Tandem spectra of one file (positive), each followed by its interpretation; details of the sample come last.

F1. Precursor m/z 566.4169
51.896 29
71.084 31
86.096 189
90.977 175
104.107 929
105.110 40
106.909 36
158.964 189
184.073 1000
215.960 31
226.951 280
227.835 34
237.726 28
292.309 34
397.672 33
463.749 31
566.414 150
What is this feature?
Level 3: LPC 21:0 | C29H60NO7P | [M+H]+. Branching and the place of the chain on the backbone are not determined. Eluted at 480 s.
Assigned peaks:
  566.414 C29H61NO7P+ (precursor)
  184.073 C5H15NO4P+
  104.107 C5H14NO+
  86.096 C5H12N+

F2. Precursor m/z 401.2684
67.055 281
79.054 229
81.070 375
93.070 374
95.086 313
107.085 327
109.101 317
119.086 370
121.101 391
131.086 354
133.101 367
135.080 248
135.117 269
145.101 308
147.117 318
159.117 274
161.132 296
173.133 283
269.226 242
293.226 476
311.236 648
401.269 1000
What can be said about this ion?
Ion formula C25H37O4+; adduct and structure open. Confidence 0.99. Eluted at 478 s.
Assigned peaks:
  401.269 C25H37O4+ (precursor)
  311.236 C22H31O+ (C3H6O3 lost)
  293.226 C22H29+
  269.226 C20H29+
  173.133 C13H17+
  161.132 C12H17+
  159.117 C12H15+
  147.117 C11H15+
  145.101 C11H13+
  135.117 C10H15+
  135.080 C9H11O+
  133.101 C10H13+
  131.086 C10H11+
  121.101 C9H13+
  119.086 C9H11+
  109.101 C8H13+
  107.085 C8H11+
  95.086 C7H11+
  93.070 C7H9+
  81.070 C6H9+
  79.054 C6H7+
  67.055 C5H7+

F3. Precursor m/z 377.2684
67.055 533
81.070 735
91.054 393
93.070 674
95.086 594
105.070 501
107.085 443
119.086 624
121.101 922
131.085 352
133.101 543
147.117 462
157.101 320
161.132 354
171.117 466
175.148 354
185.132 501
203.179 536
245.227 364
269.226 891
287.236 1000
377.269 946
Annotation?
Ion formula C23H37O4+; adduct and structure open. Class: Fatty Acyls. Confidence 0.99. Eluted at 484 s.
Assigned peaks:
  377.269 C23H37O4+ (precursor)
  287.236 C20H31O+ (C3H6O3 lost)
  269.226 C20H29+
  245.227 C18H29+
  203.179 C15H23+
  185.132 C14H17+
  175.148 C13H19+
  171.117 C13H15+
  161.132 C12H17+
  157.101 C12H13+
  147.117 C11H15+
  133.101 C10H13+
  131.085 C10H11+
  121.101 C9H13+
  119.086 C9H11+
  107.085 C8H11+
  105.070 C8H9+
  95.086 C7H11+
  93.070 C7H9+
  91.054 C7H7+
  81.070 C6H9+
  67.055 C5H7+

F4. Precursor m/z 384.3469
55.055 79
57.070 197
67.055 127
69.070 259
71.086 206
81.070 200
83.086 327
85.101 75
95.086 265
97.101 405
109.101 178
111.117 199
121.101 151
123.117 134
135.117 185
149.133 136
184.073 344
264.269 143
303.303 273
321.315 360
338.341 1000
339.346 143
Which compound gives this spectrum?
Level 4: C23H45NO3 | [M+H]+. Eluted at 501 s.
Assigned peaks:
  338.341 C22H44NO+ (CH2O2 lost)
  321.315 C22H41O+ (CH5NO2 lost)
  264.269 C18H34N+
  149.133 C11H17+
  135.117 C10H15+
  123.117 C9H15+
  121.101 C9H13+
  111.117 C8H15+
  109.101 C8H13+
  97.101 C7H13+
  95.086 C7H11+
  85.101 C6H13+
  83.086 C6H11+
  81.070 C6H9+
  71.086 C5H11+
  69.070 C5H9+
  67.055 C5H7+
  57.070 C4H9+
  55.055 C4H7+

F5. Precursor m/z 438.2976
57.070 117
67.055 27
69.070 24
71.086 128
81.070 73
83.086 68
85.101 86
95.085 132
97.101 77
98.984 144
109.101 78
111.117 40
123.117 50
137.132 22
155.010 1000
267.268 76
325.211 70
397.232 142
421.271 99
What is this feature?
Ion formula C21H45NO6P+; adduct and structure open. Confidence 0.99. Eluted at 489 s.
Ranked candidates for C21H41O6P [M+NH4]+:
  CPA(18:0/0:0), CCCCCCCCCCCCCCCCCC(=O)OCC1COP(=O)(O)O1 (0.45)
  CCCCCCCC=CCCCCCCCCC1OCC(COP(=O)(O)O)O1 (0.03)
  other (0.52)
Assigned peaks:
  421.271 C21H42O6P+ (NH3 lost)
  267.268 C18H35O+
  155.010 C3H8O5P+
  123.117 C9H15+
  111.117 C8H15+
  109.101 C8H13+
  98.984 H4O4P+
  97.101 C7H13+
  95.085 C7H11+
  85.101 C6H13+
  83.086 C6H11+
  81.070 C6H9+
  71.086 C5H11+
  57.070 C4H9+
